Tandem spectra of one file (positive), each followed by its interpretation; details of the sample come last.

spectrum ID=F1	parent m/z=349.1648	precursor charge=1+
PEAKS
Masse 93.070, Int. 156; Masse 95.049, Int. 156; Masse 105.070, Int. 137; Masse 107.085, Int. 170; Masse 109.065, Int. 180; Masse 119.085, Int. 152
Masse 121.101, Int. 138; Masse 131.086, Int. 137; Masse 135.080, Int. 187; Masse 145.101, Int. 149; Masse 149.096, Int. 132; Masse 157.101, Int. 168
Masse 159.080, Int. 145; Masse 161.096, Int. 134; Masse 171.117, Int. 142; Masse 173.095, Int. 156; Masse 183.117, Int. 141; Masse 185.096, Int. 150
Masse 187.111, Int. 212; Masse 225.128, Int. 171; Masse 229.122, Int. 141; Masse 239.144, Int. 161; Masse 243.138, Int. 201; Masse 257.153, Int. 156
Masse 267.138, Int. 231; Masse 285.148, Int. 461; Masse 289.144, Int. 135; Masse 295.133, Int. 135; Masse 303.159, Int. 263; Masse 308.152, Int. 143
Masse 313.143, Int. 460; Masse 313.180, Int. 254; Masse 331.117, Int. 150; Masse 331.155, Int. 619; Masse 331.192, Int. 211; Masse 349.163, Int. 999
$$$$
C19H25O6+; most likely C19H24O6 as [M+H]+. No structure assigned. Confidence 0.86. RT = 311 s.
Peaks: 93.070 C7H9+ | 95.049 C6H7O+ | 105.070 C8H9+ | 107.085 C8H11+ | 109.065 C7H9O+ | 119.085 C9H11+ | 121.101 C9H13+ | 131.086 C10H11+ | 135.080 C9H11O+ | 145.101 C11H13+ | 149.096 C10H13O+ | 157.101 C12H13+ | 159.080 C11H11O+ | 161.096 C11H13O+ | 171.117 C13H15+ | 173.095 C12H13O+ | 183.117 C14H15+ | 185.096 C13H13O+ | 187.111 C13H15O+ | 225.128 C16H17O+ | 229.122 C15H17O2+ | 239.144 C17H19O+ | 243.138 C16H19O2+ | 257.153 C17H21O2+ | 267.138 C18H19O2+ | 285.148 C18H21O3+ | 289.144 C17H21O4+ | 295.133 C19H19O3+ | 303.159 C18H23O4+ | 313.143 C19H21O4+ | 331.155 C19H23O5+ | 349.163 C19H25O6+ precursor

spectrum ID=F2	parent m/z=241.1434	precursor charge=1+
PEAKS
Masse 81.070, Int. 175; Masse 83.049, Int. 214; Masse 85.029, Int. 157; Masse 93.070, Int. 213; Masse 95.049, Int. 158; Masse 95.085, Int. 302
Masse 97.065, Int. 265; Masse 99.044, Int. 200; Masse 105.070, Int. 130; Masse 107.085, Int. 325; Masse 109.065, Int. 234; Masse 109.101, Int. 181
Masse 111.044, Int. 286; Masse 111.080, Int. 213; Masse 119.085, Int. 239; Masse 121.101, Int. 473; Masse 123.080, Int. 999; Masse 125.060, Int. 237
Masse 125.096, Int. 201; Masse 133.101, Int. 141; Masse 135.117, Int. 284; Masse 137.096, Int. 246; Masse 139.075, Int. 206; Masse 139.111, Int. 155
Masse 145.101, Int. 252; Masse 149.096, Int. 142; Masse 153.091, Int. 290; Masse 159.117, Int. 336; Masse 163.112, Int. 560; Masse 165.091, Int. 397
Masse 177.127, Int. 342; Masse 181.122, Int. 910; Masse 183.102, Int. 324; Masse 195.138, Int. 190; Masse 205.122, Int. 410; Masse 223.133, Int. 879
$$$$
C13H21O4+; most likely C13H20O4 as [M+H]+. No structure assigned. Confidence 0.91. RT = 312 s.
Peaks: 81.070 C6H9+ | 83.049 C5H7O+ | 85.029 C4H5O2+ | 93.070 C7H9+ | 95.049 C6H7O+ | 95.085 C7H11+ | 97.065 C6H9O+ | 99.044 C5H7O2+ | 105.070 C8H9+ | 107.085 C8H11+ | 109.065 C7H9O+ | 109.101 C8H13+ | 111.044 C6H7O2+ | 111.080 C7H11O+ | 119.085 C9H11+ | 121.101 C9H13+ | 123.080 C8H11O+ | 125.060 C7H9O2+ | 125.096 C8H13O+ | 133.101 C10H13+ | 135.117 C10H15+ | 137.096 C9H13O+ | 139.075 C8H11O2+ | 139.111 C9H15O+ | 145.101 C11H13+ | 149.096 C10H13O+ | 153.091 C9H13O2+ | 159.117 C12H15+ | 163.112 C11H15O+ | 165.091 C10H13O2+ | 177.127 C12H17O+ | 181.122 C11H17O2+ | 183.102 C10H15O3+ | 195.138 C12H19O2+ | 205.122 C13H17O2+ | 223.133 C13H19O3+

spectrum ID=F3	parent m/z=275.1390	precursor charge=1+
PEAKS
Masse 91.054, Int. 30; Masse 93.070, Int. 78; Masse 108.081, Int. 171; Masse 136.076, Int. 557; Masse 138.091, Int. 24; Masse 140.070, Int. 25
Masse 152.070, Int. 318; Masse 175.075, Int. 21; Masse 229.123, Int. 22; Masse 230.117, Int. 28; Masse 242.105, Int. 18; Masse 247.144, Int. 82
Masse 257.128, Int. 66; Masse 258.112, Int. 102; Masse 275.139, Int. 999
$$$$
C15H19N2O3+; most likely C15H18N2O3 as [M+H]+. No structure assigned. Confidence 0.97. RT = 314 s.
Peaks: 91.054 C7H7+ | 93.070 C7H9+ | 108.081 C7H10N+ | 136.076 C8H10NO+ | 138.091 C8H12NO+ | 140.070 C7H10NO2+ | 152.070 C8H10NO2+ | 230.117 C14H16NO2+ | 247.144 C14H19N2O2+ | 257.128 C15H17N2O2+ | 258.112 C15H16NO3+ | 275.139 C15H19N2O3+ precursor

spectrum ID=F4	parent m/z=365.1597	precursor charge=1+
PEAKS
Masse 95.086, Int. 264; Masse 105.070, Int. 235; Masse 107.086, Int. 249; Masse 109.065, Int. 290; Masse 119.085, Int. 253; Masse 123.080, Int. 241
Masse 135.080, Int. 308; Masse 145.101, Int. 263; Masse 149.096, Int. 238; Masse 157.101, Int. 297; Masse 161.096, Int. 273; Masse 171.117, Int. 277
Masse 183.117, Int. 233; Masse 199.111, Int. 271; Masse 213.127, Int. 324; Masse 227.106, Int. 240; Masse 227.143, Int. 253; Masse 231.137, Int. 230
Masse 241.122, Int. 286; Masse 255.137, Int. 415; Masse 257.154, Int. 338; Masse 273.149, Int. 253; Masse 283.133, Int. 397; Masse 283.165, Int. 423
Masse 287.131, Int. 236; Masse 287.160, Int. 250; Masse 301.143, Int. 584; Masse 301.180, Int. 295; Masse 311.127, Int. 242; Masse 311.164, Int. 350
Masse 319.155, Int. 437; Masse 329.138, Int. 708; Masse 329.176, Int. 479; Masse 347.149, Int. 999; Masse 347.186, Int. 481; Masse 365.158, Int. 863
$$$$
C19H25O7+; most likely C19H24O7 as [M+H]+. No structure assigned. Confidence 0.86. RT = 314 s.
Peaks: 95.086 C7H11+ | 105.070 C8H9+ | 107.086 C8H11+ | 109.065 C7H9O+ | 119.085 C9H11+ | 123.080 C8H11O+ | 135.080 C9H11O+ | 145.101 C11H13+ | 149.096 C10H13O+ | 157.101 C12H13+ | 161.096 C11H13O+ | 171.117 C13H15+ | 183.117 C14H15+ | 199.111 C14H15O+ | 213.127 C15H17O+ | 227.106 C15H15O2+ | 227.143 C16H19O+ | 241.122 C16H17O2+ | 255.137 C17H19O2+ | 257.154 C17H21O2+ | 273.149 C17H21O3+ | 283.133 C18H19O3+ | 301.143 C18H21O4+ | 311.127 C19H19O4+ | 319.155 C18H23O5+ | 329.138 C19H21O5+ | 347.149 C19H23O6+ | 365.158 C19H25O7+ precursor

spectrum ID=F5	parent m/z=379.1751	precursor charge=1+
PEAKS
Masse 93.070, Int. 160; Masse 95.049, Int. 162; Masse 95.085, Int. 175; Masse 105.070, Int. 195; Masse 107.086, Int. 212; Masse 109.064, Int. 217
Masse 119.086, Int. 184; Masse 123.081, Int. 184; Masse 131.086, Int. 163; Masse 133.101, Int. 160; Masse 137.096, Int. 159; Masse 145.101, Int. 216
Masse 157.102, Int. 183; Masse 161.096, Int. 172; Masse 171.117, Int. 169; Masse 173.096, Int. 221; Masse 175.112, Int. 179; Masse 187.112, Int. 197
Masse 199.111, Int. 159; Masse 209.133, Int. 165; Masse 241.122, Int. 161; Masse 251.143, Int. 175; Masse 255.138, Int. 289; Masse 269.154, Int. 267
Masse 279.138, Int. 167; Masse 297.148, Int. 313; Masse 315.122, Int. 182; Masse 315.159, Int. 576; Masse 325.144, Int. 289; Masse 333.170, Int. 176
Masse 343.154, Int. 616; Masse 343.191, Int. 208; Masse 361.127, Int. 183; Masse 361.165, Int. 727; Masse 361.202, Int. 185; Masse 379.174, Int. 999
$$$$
C20H27O7+; most likely C20H26O7 as [M+H]+. No structure assigned. Confidence 0.93. RT = 316 s.
Peaks: 93.070 C7H9+ | 95.049 C6H7O+ | 95.085 C7H11+ | 105.070 C8H9+ | 107.086 C8H11+ | 109.064 C7H9O+ | 119.086 C9H11+ | 123.081 C8H11O+ | 131.086 C10H11+ | 133.101 C10H13+ | 137.096 C9H13O+ | 145.101 C11H13+ | 157.102 C12H13+ | 161.096 C11H13O+ | 171.117 C13H15+ | 173.096 C12H13O+ | 175.112 C12H15O+ | 187.112 C13H15O+ | 199.111 C14H15O+ | 209.133 C16H17+ | 241.122 C16H17O2+ | 251.143 C18H19O+ | 255.138 C17H19O2+ | 269.154 C18H21O2+ | 279.138 C19H19O2+ | 297.148 C19H21O3+ | 315.122 C18H19O5+ | 315.159 C19H23O4+ | 325.144 C20H21O4+ | 333.170 C19H25O5+ | 343.154 C20H23O5+ | 361.165 C20H25O6+ | 379.174 C20H27O7+ precursor

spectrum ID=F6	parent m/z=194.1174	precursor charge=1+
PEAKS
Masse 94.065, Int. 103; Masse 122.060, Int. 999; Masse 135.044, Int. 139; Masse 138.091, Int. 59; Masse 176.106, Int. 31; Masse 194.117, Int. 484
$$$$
Composition C11H16NO2+; not identified further. Confidence 1.00. RT = 319 s.
Peaks: 94.065 C6H8N+ | 122.060 C7H8NO+ | 135.044 C8H7O2+ | 138.091 C8H12NO+ | 194.117 C11H16NO2+ precursor

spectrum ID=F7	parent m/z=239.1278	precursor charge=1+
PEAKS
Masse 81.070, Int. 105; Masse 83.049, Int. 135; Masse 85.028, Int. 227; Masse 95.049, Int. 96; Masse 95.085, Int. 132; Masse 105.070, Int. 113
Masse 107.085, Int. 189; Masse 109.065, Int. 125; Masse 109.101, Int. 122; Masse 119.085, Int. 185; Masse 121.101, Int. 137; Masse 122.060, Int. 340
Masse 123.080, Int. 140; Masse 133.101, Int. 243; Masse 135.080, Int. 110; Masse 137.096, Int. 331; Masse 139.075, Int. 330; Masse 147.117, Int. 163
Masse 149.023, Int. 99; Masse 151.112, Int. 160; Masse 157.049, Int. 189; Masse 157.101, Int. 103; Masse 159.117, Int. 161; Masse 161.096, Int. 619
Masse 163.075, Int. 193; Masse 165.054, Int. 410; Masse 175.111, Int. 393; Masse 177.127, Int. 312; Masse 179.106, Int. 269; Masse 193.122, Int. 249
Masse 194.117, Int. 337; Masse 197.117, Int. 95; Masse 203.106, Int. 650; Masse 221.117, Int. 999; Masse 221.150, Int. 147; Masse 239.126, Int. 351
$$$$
C13H19O4+; most likely C13H18O4 as [M+H]+. No structure assigned. Confidence 0.89. RT = 319 s.
Peaks: 81.070 C6H9+ | 83.049 C5H7O+ | 85.028 C4H5O2+ | 95.049 C6H7O+ | 95.085 C7H11+ | 105.070 C8H9+ | 107.085 C8H11+ | 109.065 C7H9O+ | 109.101 C8H13+ | 119.085 C9H11+ | 121.101 C9H13+ | 123.080 C8H11O+ | 133.101 C10H13+ | 135.080 C9H11O+ | 137.096 C9H13O+ | 139.075 C8H11O2+ | 147.117 C11H15+ | 151.112 C10H15O+ | 157.049 C7H9O4+ | 157.101 C12H13+ | 159.117 C12H15+ | 161.096 C11H13O+ | 163.075 C10H11O2+ | 165.054 C9H9O3+ | 175.111 C12H15O+ | 177.127 C12H17O+ | 179.106 C11H15O2+ | 193.122 C12H17O2+ | 197.117 C11H17O3+ | 203.106 C13H15O2+ | 221.117 C13H17O3+ | 239.126 C13H19O4+ precursor

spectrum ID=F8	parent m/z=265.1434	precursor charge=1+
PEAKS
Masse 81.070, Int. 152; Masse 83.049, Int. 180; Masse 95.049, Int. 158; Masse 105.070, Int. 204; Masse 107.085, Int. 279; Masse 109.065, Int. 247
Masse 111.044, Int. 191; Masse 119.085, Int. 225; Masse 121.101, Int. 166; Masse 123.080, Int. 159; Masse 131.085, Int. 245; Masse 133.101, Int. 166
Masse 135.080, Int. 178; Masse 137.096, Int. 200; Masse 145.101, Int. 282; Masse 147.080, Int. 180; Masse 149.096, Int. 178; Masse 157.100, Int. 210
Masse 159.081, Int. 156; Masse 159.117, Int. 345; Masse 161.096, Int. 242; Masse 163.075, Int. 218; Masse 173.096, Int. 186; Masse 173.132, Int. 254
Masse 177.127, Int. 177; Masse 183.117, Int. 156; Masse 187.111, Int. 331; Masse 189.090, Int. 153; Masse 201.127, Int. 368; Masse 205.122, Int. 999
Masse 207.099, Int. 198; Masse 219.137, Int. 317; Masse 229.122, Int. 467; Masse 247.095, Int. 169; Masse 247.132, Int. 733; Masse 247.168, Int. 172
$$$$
Unassigned. RT = 320 s

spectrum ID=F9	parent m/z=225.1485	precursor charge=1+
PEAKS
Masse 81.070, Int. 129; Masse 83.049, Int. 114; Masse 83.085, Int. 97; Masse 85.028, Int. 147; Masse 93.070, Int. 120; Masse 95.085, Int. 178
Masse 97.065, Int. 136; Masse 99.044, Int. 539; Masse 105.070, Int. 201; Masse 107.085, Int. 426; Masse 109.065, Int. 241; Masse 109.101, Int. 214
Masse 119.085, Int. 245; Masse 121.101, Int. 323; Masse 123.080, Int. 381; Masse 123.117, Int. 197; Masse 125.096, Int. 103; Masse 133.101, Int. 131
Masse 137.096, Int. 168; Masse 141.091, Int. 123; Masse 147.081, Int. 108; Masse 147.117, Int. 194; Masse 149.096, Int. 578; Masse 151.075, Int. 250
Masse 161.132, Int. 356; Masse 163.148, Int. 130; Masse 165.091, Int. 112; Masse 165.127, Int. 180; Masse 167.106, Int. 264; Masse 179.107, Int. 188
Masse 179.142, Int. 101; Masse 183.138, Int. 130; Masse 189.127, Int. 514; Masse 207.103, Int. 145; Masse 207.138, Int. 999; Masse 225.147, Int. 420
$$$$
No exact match. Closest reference: 7-methylidene-10-oxo-4-propan-2-ylundec-5-enoic acid, C=C(C=CC(CCC(=O)O)C(C)C)CCC(C)=O ([M+H]+ 253.1798), shifted by -28.0313 (-C2H4). Ion C13H21O3+, neutral C13H20O3. Treat the relationship as a lead only. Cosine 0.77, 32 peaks. RT = 321 s.
Peaks: 81.070 C6H9+ | 83.049 C5H7O+ | 83.085 C6H11+ | 93.070 C7H9+ | 95.085 C7H11+ | 97.065 C6H9O+ | 99.044 C5H7O2+ | 105.070 C8H9+ | 107.085 C8H11+ | 109.065 C7H9O+ | 109.101 C8H13+ | 119.085 C9H11+ | 121.101 C9H13+ | 123.080 C8H11O+ | 133.101 C10H13+ | 137.096 C9H13O+ | 141.091 C8H13O2+ | 147.081 C10H11O+ | 147.117 C11H15+ | 149.096 C10H13O+ | 151.075 C9H11O2+ | 161.132 C12H17+ | 165.091 C10H13O2+ | 165.127 C11H17O+ | 167.106 C10H15O2+ | 179.107 C11H15O2+ | 189.127 C13H17O+ | 207.138 C13H19O2+ | 225.147 C13H21O3+ precursor

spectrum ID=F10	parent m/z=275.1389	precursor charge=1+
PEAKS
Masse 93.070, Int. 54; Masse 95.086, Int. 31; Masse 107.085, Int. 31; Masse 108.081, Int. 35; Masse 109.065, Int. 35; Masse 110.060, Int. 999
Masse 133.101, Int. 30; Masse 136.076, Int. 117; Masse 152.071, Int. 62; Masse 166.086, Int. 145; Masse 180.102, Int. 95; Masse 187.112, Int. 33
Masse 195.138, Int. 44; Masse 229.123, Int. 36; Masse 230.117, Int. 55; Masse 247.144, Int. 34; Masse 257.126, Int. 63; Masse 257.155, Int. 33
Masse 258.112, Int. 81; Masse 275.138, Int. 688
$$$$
Composition C15H19N2O3+; not identified further. Confidence 0.94. RT = 323 s.
Peaks: 93.070 C7H9+ | 110.060 C6H8NO+ | 136.076 C8H10NO+ | 152.071 C8H10NO2+ | 166.086 C9H12NO2+ | 180.102 C10H14NO2+ | 230.117 C14H16NO2+ | 258.112 C15H16NO3+ | 275.138 C15H19N2O3+ precursor

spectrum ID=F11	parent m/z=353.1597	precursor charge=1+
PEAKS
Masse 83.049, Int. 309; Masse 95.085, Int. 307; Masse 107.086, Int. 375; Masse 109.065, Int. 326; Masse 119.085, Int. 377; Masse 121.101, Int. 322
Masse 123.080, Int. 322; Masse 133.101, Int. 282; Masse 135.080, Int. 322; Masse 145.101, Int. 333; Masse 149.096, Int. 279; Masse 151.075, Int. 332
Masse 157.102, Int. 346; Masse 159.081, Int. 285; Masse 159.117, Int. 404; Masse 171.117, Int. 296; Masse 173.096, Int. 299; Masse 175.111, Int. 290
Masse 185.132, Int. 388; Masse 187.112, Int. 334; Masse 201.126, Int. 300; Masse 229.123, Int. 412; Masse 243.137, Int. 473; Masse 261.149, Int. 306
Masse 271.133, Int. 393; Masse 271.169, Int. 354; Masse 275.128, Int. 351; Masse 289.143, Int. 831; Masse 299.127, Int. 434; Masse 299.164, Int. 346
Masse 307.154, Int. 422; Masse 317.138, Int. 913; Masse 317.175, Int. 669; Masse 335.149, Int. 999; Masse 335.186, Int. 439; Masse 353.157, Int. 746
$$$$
C18H25O7+; most likely C18H24O7 as [M+H]+. No structure assigned. Confidence 0.84. RT = 325 s.
Peaks: 83.049 C5H7O+ | 95.085 C7H11+ | 107.086 C8H11+ | 109.065 C7H9O+ | 119.085 C9H11+ | 121.101 C9H13+ | 123.080 C8H11O+ | 133.101 C10H13+ | 135.080 C9H11O+ | 145.101 C11H13+ | 149.096 C10H13O+ | 151.075 C9H11O2+ | 157.102 C12H13+ | 159.081 C11H11O+ | 159.117 C12H15+ | 171.117 C13H15+ | 173.096 C12H13O+ | 175.111 C12H15O+ | 185.132 C14H17+ | 187.112 C13H15O+ | 201.126 C14H17O+ | 229.123 C15H17O2+ | 243.137 C16H19O2+ | 261.149 C16H21O3+ | 271.133 C17H19O3+ | 275.128 C16H19O4+ | 289.143 C17H21O4+ | 299.127 C18H19O4+ | 307.154 C17H23O5+ | 317.138 C18H21O5+ | 335.149 C18H23O6+ | 353.157 C18H25O7+ precursor
Candidates for C18H24O7 [M+H]+, with the chance of each: CC1C(=O)OC2CC34C5CC(C(C)(C)C)C3C(O)OC4(C(=O)O5)C21O: 7% | CC1C2OC3=C(C(=O)OC3(C)O)C(=O)C1(C)C1CCCCC1(O)C2O: 5% | other: 88%

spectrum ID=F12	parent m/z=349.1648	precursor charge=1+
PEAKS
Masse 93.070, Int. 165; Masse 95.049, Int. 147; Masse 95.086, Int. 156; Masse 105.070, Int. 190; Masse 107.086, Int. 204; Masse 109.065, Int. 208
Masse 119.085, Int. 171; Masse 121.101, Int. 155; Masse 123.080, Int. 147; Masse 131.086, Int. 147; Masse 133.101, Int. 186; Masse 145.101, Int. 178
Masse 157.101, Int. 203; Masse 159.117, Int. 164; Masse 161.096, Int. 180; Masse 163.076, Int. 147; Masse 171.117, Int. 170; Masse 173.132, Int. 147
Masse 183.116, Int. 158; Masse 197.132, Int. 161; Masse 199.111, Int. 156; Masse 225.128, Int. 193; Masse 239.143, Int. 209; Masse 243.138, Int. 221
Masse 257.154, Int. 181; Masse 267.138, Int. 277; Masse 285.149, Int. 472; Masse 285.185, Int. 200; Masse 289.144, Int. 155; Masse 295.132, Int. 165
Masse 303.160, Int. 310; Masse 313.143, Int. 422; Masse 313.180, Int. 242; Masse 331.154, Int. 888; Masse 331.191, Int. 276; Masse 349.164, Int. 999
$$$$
C19H25O6+; most likely C19H24O6 as [M+H]+. No structure assigned. Confidence 0.86. RT = 326 s.
Peaks: 93.070 C7H9+ | 95.049 C6H7O+ | 95.086 C7H11+ | 105.070 C8H9+ | 107.086 C8H11+ | 109.065 C7H9O+ | 119.085 C9H11+ | 121.101 C9H13+ | 123.080 C8H11O+ | 131.086 C10H11+ | 133.101 C10H13+ | 145.101 C11H13+ | 157.101 C12H13+ | 159.117 C12H15+ | 161.096 C11H13O+ | 163.076 C10H11O2+ | 171.117 C13H15+ | 173.132 C13H17+ | 183.116 C14H15+ | 197.132 C15H17+ | 199.111 C14H15O+ | 225.128 C16H17O+ | 239.143 C17H19O+ | 243.138 C16H19O2+ | 257.154 C17H21O2+ | 267.138 C18H19O2+ | 285.149 C18H21O3+ | 289.144 C17H21O4+ | 295.132 C19H19O3+ | 303.160 C18H23O4+ | 313.143 C19H21O4+ | 331.154 C19H23O5+ | 349.164 C19H25O6+ precursor

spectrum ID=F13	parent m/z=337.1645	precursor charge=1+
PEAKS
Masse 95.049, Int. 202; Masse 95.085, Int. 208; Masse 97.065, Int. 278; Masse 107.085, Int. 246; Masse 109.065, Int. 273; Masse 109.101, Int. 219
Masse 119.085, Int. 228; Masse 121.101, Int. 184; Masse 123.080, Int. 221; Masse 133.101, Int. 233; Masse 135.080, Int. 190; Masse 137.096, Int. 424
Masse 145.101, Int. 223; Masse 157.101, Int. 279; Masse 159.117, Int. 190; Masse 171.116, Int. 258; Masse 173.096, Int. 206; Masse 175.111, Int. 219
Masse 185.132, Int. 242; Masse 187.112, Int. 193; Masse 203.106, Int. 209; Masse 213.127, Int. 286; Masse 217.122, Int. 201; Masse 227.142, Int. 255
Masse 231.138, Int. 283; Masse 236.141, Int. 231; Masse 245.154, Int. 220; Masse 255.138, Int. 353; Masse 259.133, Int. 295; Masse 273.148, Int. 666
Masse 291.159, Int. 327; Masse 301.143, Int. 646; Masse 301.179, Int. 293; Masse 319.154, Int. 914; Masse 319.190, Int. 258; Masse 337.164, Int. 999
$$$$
Composition C18H25O6+; not identified further. Confidence 1.00. RT = 329 s.
Peaks: 95.049 C6H7O+ | 95.085 C7H11+ | 97.065 C6H9O+ | 107.085 C8H11+ | 109.065 C7H9O+ | 109.101 C8H13+ | 119.085 C9H11+ | 121.101 C9H13+ | 123.080 C8H11O+ | 133.101 C10H13+ | 135.080 C9H11O+ | 137.096 C9H13O+ | 145.101 C11H13+ | 157.101 C12H13+ | 159.117 C12H15+ | 171.116 C13H15+ | 173.096 C12H13O+ | 175.111 C12H15O+ | 185.132 C14H17+ | 187.112 C13H15O+ | 203.106 C13H15O2+ | 213.127 C15H17O+ | 217.122 C14H17O2+ | 231.138 C15H19O2+ | 236.141 C14H20O3+• | 245.154 C16H21O2+ | 255.138 C17H19O2+ | 259.133 C16H19O3+ | 273.148 C17H21O3+ | 291.159 C17H23O4+ | 301.143 C18H21O4+ | 319.154 C18H23O5+ | 337.164 C18H25O6+ precursor

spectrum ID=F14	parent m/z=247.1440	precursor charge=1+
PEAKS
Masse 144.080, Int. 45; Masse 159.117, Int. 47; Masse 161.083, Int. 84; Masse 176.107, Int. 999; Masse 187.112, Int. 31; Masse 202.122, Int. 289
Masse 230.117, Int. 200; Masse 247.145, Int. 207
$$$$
Composition C14H19N2O2+; not identified further. Confidence 0.99. RT = 329 s.
Peaks: 144.080 C10H10N+ | 159.117 C12H15+ | 176.107 C11H14NO+ | 202.122 C13H16NO+ | 230.117 C14H16NO2+ | 247.145 C14H19N2O2+ precursor

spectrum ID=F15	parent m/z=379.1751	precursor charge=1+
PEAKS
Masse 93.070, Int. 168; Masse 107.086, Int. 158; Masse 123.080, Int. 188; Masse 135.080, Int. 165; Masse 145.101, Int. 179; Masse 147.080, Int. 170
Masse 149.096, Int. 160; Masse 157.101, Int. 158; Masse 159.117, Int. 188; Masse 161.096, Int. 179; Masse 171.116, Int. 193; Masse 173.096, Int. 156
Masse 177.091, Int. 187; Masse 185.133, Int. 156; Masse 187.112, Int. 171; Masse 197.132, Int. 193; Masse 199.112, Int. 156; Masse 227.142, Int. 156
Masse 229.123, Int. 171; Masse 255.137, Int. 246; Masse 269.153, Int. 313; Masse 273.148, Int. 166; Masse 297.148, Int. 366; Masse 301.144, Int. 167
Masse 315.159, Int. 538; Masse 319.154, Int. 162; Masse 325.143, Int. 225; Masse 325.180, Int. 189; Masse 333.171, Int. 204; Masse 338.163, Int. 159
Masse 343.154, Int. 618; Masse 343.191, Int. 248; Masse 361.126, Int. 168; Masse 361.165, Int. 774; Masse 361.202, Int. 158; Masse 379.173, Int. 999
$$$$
C20H27O7+; most likely C20H26O7 as [M+H]+. No structure assigned. Confidence 0.92. RT = 329 s.
Peaks: 93.070 C7H9+ | 107.086 C8H11+ | 123.080 C8H11O+ | 135.080 C9H11O+ | 145.101 C11H13+ | 147.080 C10H11O+ | 149.096 C10H13O+ | 157.101 C12H13+ | 159.117 C12H15+ | 161.096 C11H13O+ | 171.116 C13H15+ | 173.096 C12H13O+ | 177.091 C11H13O2+ | 185.133 C14H17+ | 187.112 C13H15O+ | 197.132 C15H17+ | 199.112 C14H15O+ | 227.142 C16H19O+ | 229.123 C15H17O2+ | 255.137 C17H19O2+ | 269.153 C18H21O2+ | 273.148 C17H21O3+ | 297.148 C19H21O3+ | 301.144 C18H21O4+ | 315.159 C19H23O4+ | 319.154 C18H23O5+ | 325.143 C20H21O4+ | 343.154 C20H23O5+ | 361.165 C20H25O6+ | 379.173 C20H27O7+ precursor

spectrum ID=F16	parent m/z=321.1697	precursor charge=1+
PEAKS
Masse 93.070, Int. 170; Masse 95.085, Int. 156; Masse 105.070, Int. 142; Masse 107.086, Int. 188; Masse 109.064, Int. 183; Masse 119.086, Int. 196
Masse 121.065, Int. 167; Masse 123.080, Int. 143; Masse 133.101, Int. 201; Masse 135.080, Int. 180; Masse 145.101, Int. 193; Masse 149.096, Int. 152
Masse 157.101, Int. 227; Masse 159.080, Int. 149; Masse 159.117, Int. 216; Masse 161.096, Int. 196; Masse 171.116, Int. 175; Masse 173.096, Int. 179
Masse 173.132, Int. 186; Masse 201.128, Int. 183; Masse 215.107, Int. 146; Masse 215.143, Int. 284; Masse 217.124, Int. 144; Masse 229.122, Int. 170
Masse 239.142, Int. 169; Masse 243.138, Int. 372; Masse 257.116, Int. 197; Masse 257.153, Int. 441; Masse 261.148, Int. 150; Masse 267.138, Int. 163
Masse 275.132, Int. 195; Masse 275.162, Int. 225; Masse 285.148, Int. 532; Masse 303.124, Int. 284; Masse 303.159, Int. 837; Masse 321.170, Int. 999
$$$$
C18H25O5+; most likely C18H24O5 as [M+H]+. No structure assigned. Confidence 0.89. RT = 330 s.
Peaks: 93.070 C7H9+ | 95.085 C7H11+ | 105.070 C8H9+ | 107.086 C8H11+ | 109.064 C7H9O+ | 119.086 C9H11+ | 121.065 C8H9O+ | 123.080 C8H11O+ | 133.101 C10H13+ | 135.080 C9H11O+ | 145.101 C11H13+ | 149.096 C10H13O+ | 157.101 C12H13+ | 159.080 C11H11O+ | 159.117 C12H15+ | 161.096 C11H13O+ | 171.116 C13H15+ | 173.096 C12H13O+ | 173.132 C13H17+ | 201.128 C14H17O+ | 215.107 C14H15O2+ | 215.143 C15H19O+ | 229.122 C15H17O2+ | 239.142 C17H19O+ | 243.138 C16H19O2+ | 257.153 C17H21O2+ | 261.148 C16H21O3+ | 267.138 C18H19O2+ | 285.148 C18H21O3+ | 303.159 C18H23O4+ | 321.170 C18H25O5+ precursor

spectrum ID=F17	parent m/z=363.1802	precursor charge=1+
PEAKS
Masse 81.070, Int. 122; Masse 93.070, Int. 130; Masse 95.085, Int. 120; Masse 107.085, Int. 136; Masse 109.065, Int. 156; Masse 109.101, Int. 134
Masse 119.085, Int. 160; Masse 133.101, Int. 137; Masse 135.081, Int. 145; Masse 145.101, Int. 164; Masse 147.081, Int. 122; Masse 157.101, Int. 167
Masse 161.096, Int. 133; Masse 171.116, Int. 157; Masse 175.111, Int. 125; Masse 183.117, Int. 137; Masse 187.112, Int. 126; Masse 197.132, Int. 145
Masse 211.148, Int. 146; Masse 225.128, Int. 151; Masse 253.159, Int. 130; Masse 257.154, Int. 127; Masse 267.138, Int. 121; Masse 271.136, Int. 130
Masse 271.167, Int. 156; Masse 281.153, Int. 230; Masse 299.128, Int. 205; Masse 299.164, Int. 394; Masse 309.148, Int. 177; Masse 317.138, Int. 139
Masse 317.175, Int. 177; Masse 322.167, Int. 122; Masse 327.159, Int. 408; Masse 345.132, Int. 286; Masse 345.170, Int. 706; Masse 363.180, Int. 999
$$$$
Composition C20H27O6+; not identified further. Confidence 1.00. RT = 334 s.
Peaks: 81.070 C6H9+ | 93.070 C7H9+ | 95.085 C7H11+ | 107.085 C8H11+ | 109.065 C7H9O+ | 109.101 C8H13+ | 119.085 C9H11+ | 133.101 C10H13+ | 135.081 C9H11O+ | 145.101 C11H13+ | 147.081 C10H11O+ | 157.101 C12H13+ | 161.096 C11H13O+ | 171.116 C13H15+ | 175.111 C12H15O+ | 183.117 C14H15+ | 187.112 C13H15O+ | 197.132 C15H17+ | 211.148 C16H19+ | 225.128 C16H17O+ | 253.159 C18H21O+ | 257.154 C17H21O2+ | 267.138 C18H19O2+ | 281.153 C19H21O2+ | 299.128 C18H19O4+ | 299.164 C19H23O3+ | 309.148 C20H21O3+ | 317.138 C18H21O5+ | 317.175 C19H25O4+ | 327.159 C20H23O4+ | 345.170 C20H25O5+ | 363.180 C20H27O6+ precursor

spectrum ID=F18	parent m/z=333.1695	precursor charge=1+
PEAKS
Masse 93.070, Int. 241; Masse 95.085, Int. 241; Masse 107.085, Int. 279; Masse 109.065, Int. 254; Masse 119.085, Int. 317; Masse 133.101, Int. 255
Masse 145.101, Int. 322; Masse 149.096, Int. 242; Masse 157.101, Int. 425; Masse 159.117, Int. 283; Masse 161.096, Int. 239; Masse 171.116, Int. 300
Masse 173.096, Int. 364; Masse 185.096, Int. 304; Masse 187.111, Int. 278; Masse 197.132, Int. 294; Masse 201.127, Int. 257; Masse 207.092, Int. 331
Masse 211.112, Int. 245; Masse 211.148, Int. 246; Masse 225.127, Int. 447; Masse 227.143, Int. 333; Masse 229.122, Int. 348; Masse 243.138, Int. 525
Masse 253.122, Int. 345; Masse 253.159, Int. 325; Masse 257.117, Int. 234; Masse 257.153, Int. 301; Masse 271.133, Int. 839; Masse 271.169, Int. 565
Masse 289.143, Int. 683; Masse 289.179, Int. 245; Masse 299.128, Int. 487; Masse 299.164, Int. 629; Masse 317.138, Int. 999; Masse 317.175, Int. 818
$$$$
Composition C19H25O5+; not identified further. Confidence 0.99. RT = 335 s.
Peaks: 93.070 C7H9+ | 95.085 C7H11+ | 107.085 C8H11+ | 109.065 C7H9O+ | 119.085 C9H11+ | 133.101 C10H13+ | 145.101 C11H13+ | 149.096 C10H13O+ | 157.101 C12H13+ | 159.117 C12H15+ | 161.096 C11H13O+ | 171.116 C13H15+ | 173.096 C12H13O+ | 185.096 C13H13O+ | 187.111 C13H15O+ | 197.132 C15H17+ | 201.127 C14H17O+ | 211.112 C15H15O+ | 211.148 C16H19+ | 225.127 C16H17O+ | 227.143 C16H19O+ | 229.122 C15H17O2+ | 243.138 C16H19O2+ | 253.122 C17H17O2+ | 253.159 C18H21O+ | 257.117 C16H17O3+ | 257.153 C17H21O2+ | 271.133 C17H19O3+ | 271.169 C18H23O2+ | 289.143 C17H21O4+ | 289.179 C18H25O3+ | 299.128 C18H19O4+ | 317.138 C18H21O5+

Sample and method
Source given for the study: environmental samples
Mass spectrometer: Q Exactive
Preparation in this study: PPL solid-phase extraction of seawater DOM acidified to different pH; non-targeted LC-MS/MS on Q Exactive.
Run details: setting: coastal pier, seawater; extract: PPL solid-phase extraction at pH 4; material: seawater dissolved organic matter; treatment: sample pH 4 before extraction
Project: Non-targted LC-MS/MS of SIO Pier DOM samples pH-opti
Keywords: DOM, non-targted metabolomics, San Diego, Ocean
Repository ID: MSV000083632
